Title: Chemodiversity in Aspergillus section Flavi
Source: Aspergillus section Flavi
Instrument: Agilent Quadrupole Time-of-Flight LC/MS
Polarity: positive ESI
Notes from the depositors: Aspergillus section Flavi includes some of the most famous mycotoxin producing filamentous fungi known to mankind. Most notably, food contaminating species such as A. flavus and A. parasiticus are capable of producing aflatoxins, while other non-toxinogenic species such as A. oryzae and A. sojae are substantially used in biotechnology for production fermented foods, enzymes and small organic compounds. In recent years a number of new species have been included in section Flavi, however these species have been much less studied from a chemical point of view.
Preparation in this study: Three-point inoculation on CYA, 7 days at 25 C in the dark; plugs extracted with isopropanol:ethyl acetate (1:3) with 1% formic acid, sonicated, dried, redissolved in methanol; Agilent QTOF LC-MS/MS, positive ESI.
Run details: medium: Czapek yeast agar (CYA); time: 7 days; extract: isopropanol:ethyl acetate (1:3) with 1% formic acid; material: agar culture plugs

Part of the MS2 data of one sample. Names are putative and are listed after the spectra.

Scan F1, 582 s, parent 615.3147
140.0397 = 6
140.0678 = 17 [C5H11NNaO2+]
141.0705 = 6
360.9007 = 2
612.0854 = 1
613.1120 = 1
615.3149 = 100 [precursor]
Scan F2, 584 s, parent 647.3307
173.0708 = 5 [C10H9N2O+]
190.0869 = 2
306.8891 = 9
312.1706 = 8
334.1533 = 26
335.0705 = 3
336.1703 = 34
440.1684 = 1
542.6847 = 1
591.2374 = 5
627.1036 = 4
647.3318 = 100 [precursor]
Scan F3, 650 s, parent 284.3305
43.0530 = 38
57.0685 = 39
58.0637 = 16
59.0730 = 23
60.0805 = 100 [C3H10N+]
Scan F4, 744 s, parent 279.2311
67.0531 = 4
79.0542 = 3 [C6H7+]
81.0699 = 27 [C6H9+]
95.0845 = 17 [C7H11+]
95.8541 = 2
107.0849 = 7 [C8H11+]
109.0653 = 5 [C7H9O+]
109.1002 = 35 [C8H13+]
109.1306 = 2
109.1485 = 2
113.0606 = 10
121.0988 = 2
123.0797 = 6 [C8H11O+]
123.1156 = 21 [C9H15+]
127.0756 = 7 [C7H11O2+]
133.1002 = 10 [C10H13+]
137.1316 = 26 [C10H17+]
139.1115 = 10 [C9H15O+]
146.9887 = 4
147.1163 = 7 [C11H15+]
149.1293 = 8
151.1468 = 6 [C11H19+]
161.1318 = 11 [C12H17+]
165.1265 = 9 [C11H17O+]
173.1292 = 2
179.0367 = 4
181.1210 = 9 [C11H17O2+ (loss of C7H14)]
201.1618 = 18
205.1605 = 11
209.1531 = 13 [C13H21O2+ (loss of C5H10)]
219.2104 = 4 [C16H27+ (loss of C2H4O2)]
223.1681 = 4 [C14H23O2+ (loss of C4H8)]
237.1799 = 4
243.2105 = 5 [C18H27+ (loss of 2 H2O)]
261.2208 = 14 [C18H29O+ (loss of H2O)]
279.2314 = 100 [precursor]
Scan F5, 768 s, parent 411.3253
67.0527 = 11
69.0690 = 27 [C5H9+]
71.0854 = 11 [C5H11+]
83.0863 = 11 [C6H11+]
107.0833 = 9
123.1183 = 7
125.1317 = 18 [C9H17+]
135.1150 = 5
161.1315 = 6 [C12H17+]
163.1107 = 5 [C11H15O+]
163.1470 = 5 [C12H19+]
173.1324 = 4 [C13H17+]
175.1112 = 3 [C12H15O+]
195.1182 = 7
203.1410 = 3
211.1478 = 6 [C16H19+]
238.1675 = 7
243.1725 = 7 [C17H23O+]
251.1764 = 13
269.1884 = 22 [C19H25O+]
287.1997 = 10 [C19H27O2+]
295.2449 = 6
313.2506 = 11 [C22H33O+ (loss of C6H10O)]
323.2339 = 8
327.2293 = 4 [C22H31O2+ (loss of C6H12)]
343.2211 = 5
352.1900 = 4
365.2798 = 4
365.3177 = 10 [C27H41+ (loss of CH2O2)]
375.3044 = 9 [C28H39+ (loss of 2 H2O)]
375.3615 = 5
383.3303 = 19 [C27H43O+ (loss of CO)]
393.3143 = 28 [C28H41O+ (loss of H2O)]
394.3129 = 7
409.6799 = 7
411.3271 = 100 [precursor]

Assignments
F1 (615.3147): C33H44N4NaO6+; most likely C33H44N4O6 as [M+Na]+. No structure assigned. Class: Carboxylic acids and derivatives. This ion alone may not settle the call.
F2 (647.3307): C36H44N6NaO4+; most likely C36H44N6O4 as [M+Na]+. No structure assigned. Class: Indoles and derivatives. This ion alone may not settle the call. Estimated probability 0.91.
F3 (284.3305): Ion formula C19H42N+; adduct and structure open. Class: Organonitrogen compounds. Estimated probability 1.00.
F4 (279.2311): Ion formula C18H31O2+; adduct and structure open. Estimated probability 1.00.
F5 (411.3253): Ion formula C28H43O2+; adduct and structure open.
